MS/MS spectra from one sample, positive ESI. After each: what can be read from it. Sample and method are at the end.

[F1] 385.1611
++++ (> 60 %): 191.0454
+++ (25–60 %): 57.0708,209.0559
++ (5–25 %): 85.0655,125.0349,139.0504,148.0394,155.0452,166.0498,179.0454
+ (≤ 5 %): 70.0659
Likely formula C17H24N2O8 ([M+H]+, ion C17H25N2O8+). (p = 0.97). Eluted at 421 s.
Assigned peaks: 57.0708 C4H9+; 70.0659 C4H8N+; 85.0655 C5H9O+; 125.0349 C5H5N2O2+; 139.0504 C6H7N2O2+; 148.0394 C8H6NO2+; 155.0452 C6H7N2O3+; 166.0498 C8H8NO3+; 179.0454 C8H7N2O3+; 191.0454 C9H7N2O3+; 209.0559 C9H9N2O4+

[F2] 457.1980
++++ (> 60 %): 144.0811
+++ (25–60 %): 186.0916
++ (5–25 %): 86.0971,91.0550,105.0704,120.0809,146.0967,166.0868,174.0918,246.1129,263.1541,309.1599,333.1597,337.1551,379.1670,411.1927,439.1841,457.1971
Likely formula C24H28N2O7 ([M+H]+, ion C24H29N2O7+). Class: Carboxylic acids and derivatives. (p = 0.80). Eluted at 408 s.
Assigned peaks: 86.0971 C5H12N+; 91.0550 C7H7+; 105.0704 C8H9+; 120.0809 C8H10N+; 144.0811 C10H10N+; 146.0967 C10H12N+; 166.0868 C9H12NO2+; 174.0918 C11H12NO+; 186.0916 C12H12NO+; 246.1129 C14H16NO3+; 263.1541 C18H19N2+; 309.1599 C19H21N2O2+; 333.1597 C21H21N2O2+; 337.1551 C20H21N2O3+; 379.1670 C22H23N2O4+; 411.1927 C23H27N2O5+; 457.1971 precursor

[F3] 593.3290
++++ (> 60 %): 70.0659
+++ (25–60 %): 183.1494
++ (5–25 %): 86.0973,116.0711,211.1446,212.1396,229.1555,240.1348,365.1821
Likely formula C28H44N6O8 ([M+H]+, ion C28H45N6O8+). Class: Polypeptides. (p = 0.98). Eluted at 382 s.
Assigned peaks: 70.0659 C4H8N+; 86.0973 C5H12N+; 116.0711 C5H10NO2+; 183.1494 C10H19N2O+; 211.1446 C11H19N2O2+; 212.1396 C10H18N3O2+; 229.1555 C11H21N2O3+; 240.1348 C11H18N3O3+; 365.1821 C17H25N4O5+

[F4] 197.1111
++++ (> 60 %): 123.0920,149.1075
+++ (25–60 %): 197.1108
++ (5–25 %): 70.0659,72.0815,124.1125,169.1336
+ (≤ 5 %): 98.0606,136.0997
Tentative composition C10H17N2S+. (p = 0.55). Eluted at 417 s.
Assigned peaks: 70.0659 C4H8N+; 72.0815 C4H10N+; 123.0920 C7H11N2+; 124.1125 C8H14N+; 149.1075 C9H13N2+; 197.1108 precursor

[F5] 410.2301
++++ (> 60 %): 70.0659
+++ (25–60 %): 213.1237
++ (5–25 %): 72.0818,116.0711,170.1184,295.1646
Likely formula C20H31N3O6 ([M+H]+, ion C20H32N3O6+). Class: Carboxylic acids and derivatives. (p = 0.99). Eluted at 411 s.
Structure candidates for C20H31N3O6 [M+H]+, most likely first: CC(C)(C)OC(=O)N1CCCC1C(=O)N1CCCC1C(=O)N1CCCC1C(=O)O 0.10; CC(C)C(=O)C(=O)NC(C(=O)N1CCCC1C(=O)N1CCCC1C(=O)O)C(C)C (in silico) 0.06; something else 0.84
Assigned peaks: 70.0659 C4H8N+; 72.0818 C4H10N+; 116.0711 C5H10NO2+; 170.1184 C9H16NO2+; 213.1237 C10H17N2O3+

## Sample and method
Source: Bacteroides thetaiotaomicron
MS platform: Q Exactive
This injection: extract: methanol-water 1:1; strain: VPI-5482; treatment: no chemical mixture (control); method: C18 reverse phase, positive ESI, Q Exactive; time: 18 h
Data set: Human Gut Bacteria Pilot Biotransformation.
